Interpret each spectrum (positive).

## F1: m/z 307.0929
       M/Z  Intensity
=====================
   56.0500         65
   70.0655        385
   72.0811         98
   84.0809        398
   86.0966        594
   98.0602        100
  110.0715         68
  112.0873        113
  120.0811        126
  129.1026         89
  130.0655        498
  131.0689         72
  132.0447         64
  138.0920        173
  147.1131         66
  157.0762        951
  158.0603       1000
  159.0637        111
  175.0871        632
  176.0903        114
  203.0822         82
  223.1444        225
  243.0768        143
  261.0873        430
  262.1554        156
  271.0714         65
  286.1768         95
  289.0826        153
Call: C14H15N2O6+; most likely C14H14N2O6 as [M+H]+. No structure assigned. (p = 0.74). Elutes at 130 s.
Peak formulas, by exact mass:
  m/z 289.0826 C14H13N2O5+ loss of H2O
  m/z 271.0714 C14H11N2O4+ loss of 2 H2O
  m/z 261.0873 C13H13N2O4+ loss of CH2O2
  m/z 243.0768 C13H11N2O3+ loss of CH2O2 + H2O
  m/z 203.0822 C11H11N2O2+
  m/z 175.0871 C10H11N2O+
  m/z 158.0603 C10H8NO+
  m/z 157.0762 C10H9N2+
  m/z 138.0920 C8H12NO+
  m/z 132.0447 C8H6NO+
  m/z 130.0655 C9H8N+
  m/z 120.0811 C8H10N+
  m/z 98.0602 C5H8NO+
  m/z 84.0809 C5H10N+
  m/z 72.0811 C4H10N+
  m/z 70.0655 C4H8N+
  m/z 56.0500 C3H6N+

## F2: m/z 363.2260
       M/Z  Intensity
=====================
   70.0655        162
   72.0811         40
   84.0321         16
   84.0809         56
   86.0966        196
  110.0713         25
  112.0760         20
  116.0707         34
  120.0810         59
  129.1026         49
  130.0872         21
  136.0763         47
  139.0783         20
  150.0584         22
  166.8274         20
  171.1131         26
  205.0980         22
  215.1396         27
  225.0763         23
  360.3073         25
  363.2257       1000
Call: Composition C18H32N2NaO4+; not identified further. This ion alone may not settle the call. (p = 0.93). Elutes at 132 s.
Peak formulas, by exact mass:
  m/z 363.2257 C18H32N2NaO4+ precursor
  m/z 215.1396 C10H19N2O3+
  m/z 171.1131 C8H15N2O2+
  m/z 136.0763 C8H10NO+
  m/z 130.0872 C6H12NO2+
  m/z 129.1026 C6H13N2O+
  m/z 120.0810 C8H10N+
  m/z 116.0707 C5H10NO2+
  m/z 112.0760 C6H10NO+
  m/z 86.0966 C5H12N+
  m/z 84.0809 C5H10N+
  m/z 72.0811 C4H10N+
  m/z 70.0655 C4H8N+

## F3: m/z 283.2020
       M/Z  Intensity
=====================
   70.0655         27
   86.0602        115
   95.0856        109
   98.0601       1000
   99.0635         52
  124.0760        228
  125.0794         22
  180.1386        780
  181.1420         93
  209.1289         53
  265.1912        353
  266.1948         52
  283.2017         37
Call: C15H27N2O3+; most likely C15H26N2O3 as [M+H]+. No structure assigned. (p = 0.78). Elutes at 146 s.
Peak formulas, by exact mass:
  m/z 283.2017 C15H27N2O3+ precursor
  m/z 265.1912 C15H25N2O2+ loss of H2O
  m/z 209.1289 C11H17N2O2+ loss of C4H10O
  m/z 180.1386 C11H18NO+
  m/z 124.0760 C7H10NO+
  m/z 98.0601 C5H8NO+
  m/z 95.0856 C7H11+
  m/z 86.0602 C4H8NO+

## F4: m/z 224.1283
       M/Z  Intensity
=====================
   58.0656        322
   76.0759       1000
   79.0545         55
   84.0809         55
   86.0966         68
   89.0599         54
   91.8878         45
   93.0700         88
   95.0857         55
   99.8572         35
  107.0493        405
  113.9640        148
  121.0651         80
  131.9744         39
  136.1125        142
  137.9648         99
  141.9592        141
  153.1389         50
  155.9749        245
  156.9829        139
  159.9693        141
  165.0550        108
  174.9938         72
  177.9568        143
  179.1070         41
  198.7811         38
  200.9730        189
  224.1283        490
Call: Composition C12H18NO3+; not identified further. (p = 0.99). Elutes at 134 s.
Peak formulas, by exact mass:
  m/z 224.1283 C12H18NO3+ precursor
  m/z 179.1070 C11H15O2+ loss of CH3NO
  m/z 165.0550 C9H9O3+ loss of C3H9N
  m/z 136.1125 C9H14N+ loss of C3H4O3
  m/z 121.0651 C8H9O+
  m/z 107.0493 C7H7O+
  m/z 95.0857 C7H11+
  m/z 93.0700 C7H9+
  m/z 86.0966 C5H12N+
  m/z 84.0809 C5H10N+
  m/z 79.0545 C6H7+
  m/z 76.0759 C3H10NO+
  m/z 58.0656 C3H8N+

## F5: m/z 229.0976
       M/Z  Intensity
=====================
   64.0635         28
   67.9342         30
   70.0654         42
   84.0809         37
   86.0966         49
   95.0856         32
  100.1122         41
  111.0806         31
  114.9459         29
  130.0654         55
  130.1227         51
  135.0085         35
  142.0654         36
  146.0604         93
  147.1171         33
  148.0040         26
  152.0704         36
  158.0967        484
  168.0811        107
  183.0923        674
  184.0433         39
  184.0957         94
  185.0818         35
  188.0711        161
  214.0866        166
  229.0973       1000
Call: Composition C13H13N2O2+; not identified further. (p = 1.00). Elutes at 138 s.
Peak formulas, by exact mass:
  m/z 229.0973 C13H13N2O2+ precursor
  m/z 188.0711 C11H10NO2+ loss of C2H3N
  m/z 183.0923 C12H11N2+ loss of CH2O2
  m/z 168.0811 C12H10N+ loss of CH3NO2
  m/z 158.0967 C11H12N+ loss of C2HNO2
  m/z 152.0704 C8H10NO2+ loss of C5H3N
  m/z 146.0604 C9H8NO+ loss of C4H5NO
  m/z 142.0654 C10H8N+ loss of C3H5NO2
  m/z 130.0654 C9H8N+ loss of C4H5NO2
  m/z 70.0654 C4H8N+

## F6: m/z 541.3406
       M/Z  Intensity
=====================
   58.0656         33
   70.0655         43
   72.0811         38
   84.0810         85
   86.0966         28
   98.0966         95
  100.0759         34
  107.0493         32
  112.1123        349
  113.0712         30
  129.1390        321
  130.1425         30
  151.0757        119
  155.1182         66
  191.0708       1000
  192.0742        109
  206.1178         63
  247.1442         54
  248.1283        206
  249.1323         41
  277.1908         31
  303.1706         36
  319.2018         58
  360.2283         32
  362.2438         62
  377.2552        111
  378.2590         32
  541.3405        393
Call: C30H45N4O5+; most likely C30H44N4O5 as [M+H]+. No structure assigned. (p = 0.90). Elutes at 144 s.
Peak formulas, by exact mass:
  m/z 541.3405 C30H45N4O5+ precursor
  m/z 377.2552 C20H33N4O3+
  m/z 362.2438 C20H32N3O3+
  m/z 319.2018 C18H27N2O3+
  m/z 248.1283 C14H18NO3+
  m/z 247.1442 C14H19N2O2+
  m/z 206.1178 C12H16NO2+
  m/z 191.0708 C11H11O3+
  m/z 155.1182 C8H15N2O+
  m/z 151.0757 C9H11O2+
  m/z 129.1390 C7H17N2+
  m/z 112.1123 C7H14N+
  m/z 98.0966 C6H12N+
  m/z 84.0810 C5H10N+
  m/z 70.0655 C4H8N+

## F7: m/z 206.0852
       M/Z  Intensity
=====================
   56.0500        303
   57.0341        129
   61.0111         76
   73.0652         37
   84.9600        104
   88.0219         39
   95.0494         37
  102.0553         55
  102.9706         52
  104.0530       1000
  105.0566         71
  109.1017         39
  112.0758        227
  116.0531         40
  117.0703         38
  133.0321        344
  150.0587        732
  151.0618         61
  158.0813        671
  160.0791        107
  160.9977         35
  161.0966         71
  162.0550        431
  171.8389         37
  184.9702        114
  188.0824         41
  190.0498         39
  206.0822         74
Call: C8H15NO3S, [M+H]+: CCC(=O)NC(CCSC)C(=O)O or an isomer (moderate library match). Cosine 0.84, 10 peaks. Elutes at 124 s.
Peak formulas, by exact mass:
  m/z 160.0791 C7H14NOS+ loss of CH2O2
  m/z 158.0813 C7H12NO3+ loss of CH4S
  m/z 150.0587 C5H12NO2S+ loss of C3H4O
  m/z 133.0321 C5H9O2S+ loss of C3H7NO
  m/z 112.0758 C6H10NO+ loss of C2H6O2S
  m/z 104.0530 C4H10NS+
  m/z 102.0553 C4H8NO2+
  m/z 61.0111 C2H5S+
  m/z 57.0341 C3H5O+
  m/z 56.0500 C3H6N+

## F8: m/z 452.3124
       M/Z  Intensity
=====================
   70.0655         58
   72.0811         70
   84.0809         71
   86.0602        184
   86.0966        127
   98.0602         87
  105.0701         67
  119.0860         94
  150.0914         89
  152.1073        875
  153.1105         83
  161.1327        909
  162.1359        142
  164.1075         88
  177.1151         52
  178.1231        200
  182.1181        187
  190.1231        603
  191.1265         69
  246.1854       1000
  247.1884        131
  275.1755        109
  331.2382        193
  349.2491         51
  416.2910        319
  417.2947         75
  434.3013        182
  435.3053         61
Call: Best ion formula, uncertain: C24H42N3O5+. (p = 0.70). Elutes at 149 s.
Peak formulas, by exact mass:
  m/z 434.3013 C24H40N3O4+ loss of H2O
  m/z 416.2910 C24H38N3O3+ loss of 2 H2O
  m/z 349.2491 C20H33N2O3+
  m/z 331.2382 C20H31N2O2+
  m/z 275.1755 C16H23N2O2+
  m/z 246.1854 C16H24NO+
  m/z 190.1231 C12H16NO+
  m/z 182.1181 C10H16NO2+
  m/z 178.1231 C11H16NO+
  m/z 164.1075 C10H14NO+
  m/z 161.1327 C12H17+
  m/z 152.1073 C9H14NO+
  m/z 150.0914 C9H12NO+
  m/z 119.0860 C9H11+
  m/z 105.0701 C8H9+
  m/z 98.0602 C5H8NO+
  m/z 86.0966 C5H12N+
  m/z 86.0602 C4H8NO+
  m/z 84.0809 C5H10N+
  m/z 72.0811 C4H10N+
  m/z 70.0655 C4H8N+

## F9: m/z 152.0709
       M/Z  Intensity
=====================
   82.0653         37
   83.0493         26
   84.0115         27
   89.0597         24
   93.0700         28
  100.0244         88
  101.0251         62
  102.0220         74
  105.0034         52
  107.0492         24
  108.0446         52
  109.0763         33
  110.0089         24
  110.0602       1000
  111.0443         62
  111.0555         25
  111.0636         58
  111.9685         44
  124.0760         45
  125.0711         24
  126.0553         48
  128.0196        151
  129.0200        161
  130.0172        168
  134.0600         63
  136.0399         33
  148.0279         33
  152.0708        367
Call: Best structure, with high confidence: Acetaminophen, CC(=O)Nc1ccc(O)cc1 (C8H9NO2, [M+H]+). Likely class: Phenols. (p = 0.91). Elutes at 94 s.
Peak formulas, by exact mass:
  m/z 152.0708 C8H10NO2+ precursor
  m/z 134.0600 C8H8NO+ loss of H2O
  m/z 126.0553 C6H8NO2+ loss of C2H2
  m/z 124.0760 C7H10NO+ loss of CO
  m/z 111.0443 C6H7O2+ loss of C2H3N
  m/z 110.0602 C6H8NO+ loss of C2H2O
  m/z 108.0446 C6H6NO+ loss of C2H4O
Chance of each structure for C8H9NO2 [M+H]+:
  Acetaminophen, CC(=O)Nc1ccc(O)cc1 (0.91)
  none of these (0.09)

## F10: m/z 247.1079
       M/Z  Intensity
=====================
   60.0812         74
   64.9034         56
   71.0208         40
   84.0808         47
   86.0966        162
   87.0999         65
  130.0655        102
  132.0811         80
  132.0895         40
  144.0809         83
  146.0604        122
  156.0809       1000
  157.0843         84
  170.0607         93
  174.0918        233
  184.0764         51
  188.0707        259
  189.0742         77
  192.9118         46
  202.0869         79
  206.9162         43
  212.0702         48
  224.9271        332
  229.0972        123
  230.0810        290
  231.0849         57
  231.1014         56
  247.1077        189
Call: C13H15N2O3+; most likely C13H14N2O3 as [M+H]+. No structure assigned. (p = 0.91). Elutes at 107 s.
Peak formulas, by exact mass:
  m/z 247.1077 C13H15N2O3+ precursor
  m/z 230.0810 C13H12NO3+ loss of NH3
  m/z 229.0972 C13H13N2O2+ loss of H2O
  m/z 212.0702 C13H10NO2+ loss of H2O + NH3
  m/z 202.0869 C12H12NO2+ loss of CH3NO
  m/z 188.0707 C11H10NO2+ loss of C2H5NO
  m/z 184.0764 C12H10NO+ loss of CH5NO2
  m/z 174.0918 C11H12NO+ loss of C2H3NO2
  m/z 170.0607 C11H8NO+ loss of C2H7NO2
  m/z 156.0809 C11H10N+ loss of C2H5NO3
  m/z 146.0604 C9H8NO+
  m/z 144.0809 C10H10N+
  m/z 132.0811 C9H10N+
  m/z 130.0655 C9H8N+
  m/z 84.0808 C5H10N+
  m/z 60.0812 C3H10N+
Chance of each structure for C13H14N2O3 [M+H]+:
  O=C(O)C1Cc2c([nH]c3ccccc23)C(CO)N1 (0.43)
  2-amino-5-(1H-indol-3-yl)-4-oxopentanoic acid, NC(CC(=O)Cc1c[nH]c2ccccc12)C(=O)O (0.04)
  none of these (0.53)

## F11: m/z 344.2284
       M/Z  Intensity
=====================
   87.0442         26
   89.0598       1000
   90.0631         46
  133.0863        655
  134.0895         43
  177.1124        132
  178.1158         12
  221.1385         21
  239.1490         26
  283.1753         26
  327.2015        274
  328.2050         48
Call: Best structure, with high confidence: heptaethylene glycol, OCCOCCOCCOCCOCCOCCOCCO (C14H30O8, [M+NH4]+). Likely class: Organooxygen compounds. (p = 0.96). Elutes at 133 s.
Peak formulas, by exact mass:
  m/z 327.2015 C14H31O8+ loss of NH3
  m/z 177.1124 C8H17O4+
  m/z 133.0863 C6H13O3+
  m/z 89.0598 C4H9O2+
Chance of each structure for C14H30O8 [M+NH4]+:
  heptaethylene glycol, OCCOCCOCCOCCOCCOCCOCCO (0.96)
  none of these (0.04)

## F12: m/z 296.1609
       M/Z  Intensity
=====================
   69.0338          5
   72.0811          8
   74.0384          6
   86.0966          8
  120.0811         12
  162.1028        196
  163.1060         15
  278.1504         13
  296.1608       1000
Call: C14H22N3O4+; most likely C14H21N3O4 as [M+H]+. No structure assigned. (p = 0.79). Elutes at 136 s.
Peak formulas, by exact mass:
  m/z 296.1608 C14H22N3O4+ precursor
  m/z 278.1504 C14H20N3O3+ loss of H2O
  m/z 162.1028 C9H12N3+
  m/z 120.0811 C8H10N+
Chance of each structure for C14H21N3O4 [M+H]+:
  Cc1cc2nc(N)n(CC(O)C(O)C(O)CO)c2cc1C (in silico) (0.19)
  none of these (0.81)

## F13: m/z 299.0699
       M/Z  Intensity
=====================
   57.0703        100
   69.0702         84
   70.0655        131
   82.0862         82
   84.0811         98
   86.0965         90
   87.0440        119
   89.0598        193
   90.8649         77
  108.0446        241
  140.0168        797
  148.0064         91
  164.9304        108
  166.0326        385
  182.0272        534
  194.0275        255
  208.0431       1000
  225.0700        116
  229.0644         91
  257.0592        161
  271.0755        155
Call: C12H15N2O5S+; most likely C12H14N2O5S as [M+H]+. No structure assigned. (p = 0.95). Elutes at 93 s.
Peak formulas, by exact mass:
  m/z 271.0755 C11H15N2O4S+ loss of CO
  m/z 257.0592 C10H13N2O4S+ loss of C2H2O
  m/z 229.0644 C9H13N2O3S+ loss of C3H2O2
  m/z 225.0700 C10H13N2O2S+ loss of C2H2O3
  m/z 208.0431 C10H10NO2S+ loss of C2H5NO3
  m/z 194.0275 C9H8NO2S+
  m/z 182.0272 C8H8NO2S+
  m/z 166.0326 C8H8NOS+
  m/z 148.0064 C4H6NO3S+
  m/z 140.0168 C6H6NOS+
  m/z 108.0446 C6H6NO+
  m/z 89.0598 C4H9O2+
  m/z 87.0440 C4H7O2+
  m/z 84.0811 C5H10N+
  m/z 70.0655 C4H8N+
  m/z 69.0702 C5H9+
  m/z 57.0703 C4H9+
Chance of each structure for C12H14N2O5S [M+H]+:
  CC(=O)Nc1ccc(O)c(SCC(NC=O)C(=O)O)c1 (in silico) (0.21)
  none of these (0.79)

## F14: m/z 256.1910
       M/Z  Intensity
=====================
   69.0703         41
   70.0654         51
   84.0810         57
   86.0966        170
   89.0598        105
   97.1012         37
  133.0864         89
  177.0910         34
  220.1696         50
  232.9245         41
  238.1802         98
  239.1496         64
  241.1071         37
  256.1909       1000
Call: Composition C14H26NO3+; not identified further. (p = 0.98). Elutes at 130 s.
Peak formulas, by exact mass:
  m/z 256.1909 C14H26NO3+ precursor
  m/z 238.1802 C14H24NO2+ loss of H2O
  m/z 220.1696 C14H22NO+ loss of 2 H2O
  m/z 97.1012 C7H13+
  m/z 86.0966 C5H12N+
  m/z 84.0810 C5H10N+
  m/z 70.0654 C4H8N+
  m/z 69.0703 C5H9+

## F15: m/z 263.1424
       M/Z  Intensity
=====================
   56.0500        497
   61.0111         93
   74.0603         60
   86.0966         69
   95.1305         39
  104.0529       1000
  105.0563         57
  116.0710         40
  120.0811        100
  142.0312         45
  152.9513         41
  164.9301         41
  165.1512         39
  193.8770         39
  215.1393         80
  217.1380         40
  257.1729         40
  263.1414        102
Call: C11H23N2O3S+; most likely C11H22N2O3S as [M+H]+. No structure assigned. Likely class: Carboxylic acids and derivatives. (p = 0.97). Elutes at 110 s.
Peak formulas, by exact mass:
  m/z 263.1414 C11H23N2O3S+ precursor
  m/z 215.1393 C10H19N2O3+ loss of CH4S
  m/z 120.0811 C8H10N+
  m/z 104.0529 C4H10NS+
  m/z 86.0966 C5H12N+
  m/z 74.0603 C3H8NO+
  m/z 61.0111 C2H5S+
  m/z 56.0500 C3H6N+
Chance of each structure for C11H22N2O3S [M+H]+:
  methionylisoleucine, CCC(C)C(NC(=O)C(N)CCSC)C(=O)O (0.30)
  Met-Leu, CSCCC(N)C(=O)NC(CC(C)C)C(=O)O (0.17)
  none of these (0.53)

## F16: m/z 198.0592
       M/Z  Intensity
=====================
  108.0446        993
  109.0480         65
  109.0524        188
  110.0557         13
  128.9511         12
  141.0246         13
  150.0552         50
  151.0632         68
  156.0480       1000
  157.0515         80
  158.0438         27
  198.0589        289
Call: Composition C9H12NO2S+; not identified further. (p = 1.00). Elutes at 141 s.
Peak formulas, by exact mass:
  m/z 198.0589 C9H12NO2S+ precursor
  m/z 156.0480 C7H10NOS+ loss of C2H2O
  m/z 150.0552 C8H8NO2+ loss of CH4S
  m/z 109.0524 C6H7NO+•
  m/z 108.0446 C6H6NO+ loss of C3H6OS

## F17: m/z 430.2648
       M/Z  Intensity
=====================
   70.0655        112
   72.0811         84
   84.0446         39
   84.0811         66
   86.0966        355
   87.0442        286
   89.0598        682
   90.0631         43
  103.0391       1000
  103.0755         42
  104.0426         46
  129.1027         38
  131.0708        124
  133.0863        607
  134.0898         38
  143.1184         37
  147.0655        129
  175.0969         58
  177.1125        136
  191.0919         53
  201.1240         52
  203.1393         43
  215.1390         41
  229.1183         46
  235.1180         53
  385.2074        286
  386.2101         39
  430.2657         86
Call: Composition C18H40NO10+; not identified further. Likely class: Carboxylic acids and derivatives. (p = 1.00). Elutes at 144 s.
Peak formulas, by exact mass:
  m/z 430.2657 C18H40NO10+ precursor
  m/z 385.2074 C16H33O10+ loss of C2H7N
  m/z 235.1180 C10H19O6+
  m/z 191.0919 C8H15O5+
  m/z 177.1125 C8H17O4+
  m/z 175.0969 C8H15O4+
  m/z 147.0655 C6H11O4+
  m/z 133.0863 C6H13O3+
  m/z 131.0708 C6H11O3+
  m/z 103.0755 C5H11O2+
  m/z 103.0391 C4H7O3+
  m/z 89.0598 C4H9O2+
  m/z 87.0442 C4H7O2+

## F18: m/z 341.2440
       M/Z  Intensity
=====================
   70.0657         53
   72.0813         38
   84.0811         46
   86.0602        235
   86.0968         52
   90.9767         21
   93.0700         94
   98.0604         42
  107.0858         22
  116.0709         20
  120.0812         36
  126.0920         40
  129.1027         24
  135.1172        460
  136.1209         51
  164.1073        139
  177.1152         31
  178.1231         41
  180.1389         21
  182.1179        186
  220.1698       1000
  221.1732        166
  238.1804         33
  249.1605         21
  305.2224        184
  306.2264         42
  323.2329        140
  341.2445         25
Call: Composition C18H33N2O4+; not identified further. (p = 0.95). Elutes at 133 s.
Peak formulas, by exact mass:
  m/z 341.2445 C18H33N2O4+ precursor
  m/z 323.2329 C18H31N2O3+ loss of H2O
  m/z 305.2224 C18H29N2O2+ loss of 2 H2O
  m/z 220.1698 C14H22NO+
  m/z 182.1179 C10H16NO2+
  m/z 178.1231 C11H16NO+
  m/z 164.1073 C10H14NO+
  m/z 135.1172 C10H15+
  m/z 126.0920 C7H12NO+
  m/z 98.0604 C5H8NO+
  m/z 93.0700 C7H9+
  m/z 86.0968 C5H12N+
  m/z 86.0602 C4H8NO+
  m/z 84.0811 C5H10N+
  m/z 70.0657 C4H8N+

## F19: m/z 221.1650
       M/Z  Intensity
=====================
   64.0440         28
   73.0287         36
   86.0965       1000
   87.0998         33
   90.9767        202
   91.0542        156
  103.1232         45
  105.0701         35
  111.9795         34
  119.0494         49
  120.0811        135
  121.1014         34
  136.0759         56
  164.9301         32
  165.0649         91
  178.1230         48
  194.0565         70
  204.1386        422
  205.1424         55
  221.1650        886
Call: C13H21N2O+; most likely C13H20N2O as [M+H]+. No structure assigned. Likely class: Benzene and substituted derivatives. (p = 0.98). Elutes at 100 s.
Peak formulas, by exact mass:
  m/z 221.1650 C13H21N2O+ precursor
  m/z 204.1386 C13H18NO+ loss of NH3
  m/z 178.1230 C11H16NO+ loss of C2H5N
  m/z 136.0759 C8H10NO+ loss of C5H11N
  m/z 120.0811 C8H10N+
  m/z 119.0494 C8H7O+
  m/z 103.1232 C5H15N2+
  m/z 91.0542 C7H7+
  m/z 86.0965 C5H12N+
Chance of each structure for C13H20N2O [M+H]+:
  N-(5-aminopentyl)-2-phenylacetamide, NCCCCCNC(=O)Cc1ccccc1 (in silico) (0.22)
  none of these (0.78)

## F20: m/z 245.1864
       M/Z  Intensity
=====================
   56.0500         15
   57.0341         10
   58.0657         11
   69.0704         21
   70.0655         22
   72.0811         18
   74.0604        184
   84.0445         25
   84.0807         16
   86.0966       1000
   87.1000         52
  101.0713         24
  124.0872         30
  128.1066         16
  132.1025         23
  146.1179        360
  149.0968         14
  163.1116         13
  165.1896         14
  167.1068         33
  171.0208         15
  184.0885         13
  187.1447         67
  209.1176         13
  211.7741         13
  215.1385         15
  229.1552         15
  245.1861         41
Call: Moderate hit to H-Leu-Ile-OH, CCC(C)C(NC(=O)C(N)CC(C)C)C(=O)O; C12H24N2O3 as [M+H]+. The formula is firmer than the structure. (Organic acids and derivatives / Carboxylic acids and derivatives). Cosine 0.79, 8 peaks. Elutes at 131 s.
Peak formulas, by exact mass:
  m/z 245.1861 C12H25N2O3+ precursor
  m/z 146.1179 C7H16NO2+ loss of C5H9NO
  m/z 132.1025 C6H14NO2+
  m/z 86.0966 C5H12N+
  m/z 84.0807 C5H10N+
  m/z 74.0604 C3H8NO+
  m/z 72.0811 C4H10N+
  m/z 70.0655 C4H8N+
  m/z 69.0704 C5H9+

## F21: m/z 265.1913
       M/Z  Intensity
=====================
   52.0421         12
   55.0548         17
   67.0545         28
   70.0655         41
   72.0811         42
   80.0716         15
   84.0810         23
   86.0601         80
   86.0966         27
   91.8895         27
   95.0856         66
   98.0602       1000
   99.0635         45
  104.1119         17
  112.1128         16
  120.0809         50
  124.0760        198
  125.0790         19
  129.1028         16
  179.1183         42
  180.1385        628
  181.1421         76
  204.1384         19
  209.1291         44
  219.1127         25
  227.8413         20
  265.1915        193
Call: Composition C15H25N2O2+; not identified further. (p = 0.99). Elutes at 146 s.
Peak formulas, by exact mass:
  m/z 265.1915 C15H25N2O2+ precursor
  m/z 209.1291 C11H17N2O2+ loss of C4H8
  m/z 180.1385 C11H18NO+ loss of C4H7NO
  m/z 179.1183 C10H15N2O+ loss of C5H10O
  m/z 124.0760 C7H10NO+
  m/z 120.0809 C8H10N+
  m/z 98.0602 C5H8NO+
  m/z 95.0856 C7H11+
  m/z 86.0601 C4H8NO+
  m/z 72.0811 C4H10N+
  m/z 70.0655 C4H8N+

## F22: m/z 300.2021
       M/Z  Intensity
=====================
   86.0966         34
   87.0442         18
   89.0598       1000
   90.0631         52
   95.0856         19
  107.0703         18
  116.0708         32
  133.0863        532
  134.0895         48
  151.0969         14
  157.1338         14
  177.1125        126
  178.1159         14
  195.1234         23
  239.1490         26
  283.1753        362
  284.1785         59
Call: Best structure, with high confidence: Hexaethylene glycol, OCCOCCOCCOCCOCCOCCO (C12H26O7, [M+NH4]+). Likely class: Organooxygen compounds. (p = 0.94). Elutes at 112 s.
Peak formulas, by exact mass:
  m/z 283.1753 C12H27O7+ loss of NH3
  m/z 133.0863 C6H13O3+
  m/z 89.0598 C4H9O2+
Chance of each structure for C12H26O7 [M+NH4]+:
  Hexaethylene glycol, OCCOCCOCCOCCOCCOCCO (0.94)
  none of these (0.06)

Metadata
Species: Homo sapiens
Instrument: Q Exactive
Preparation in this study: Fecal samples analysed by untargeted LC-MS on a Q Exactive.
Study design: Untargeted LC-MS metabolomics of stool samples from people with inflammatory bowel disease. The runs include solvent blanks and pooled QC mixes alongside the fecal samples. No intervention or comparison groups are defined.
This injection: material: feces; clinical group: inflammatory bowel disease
Project: IBD Stool Samples Metabolomics
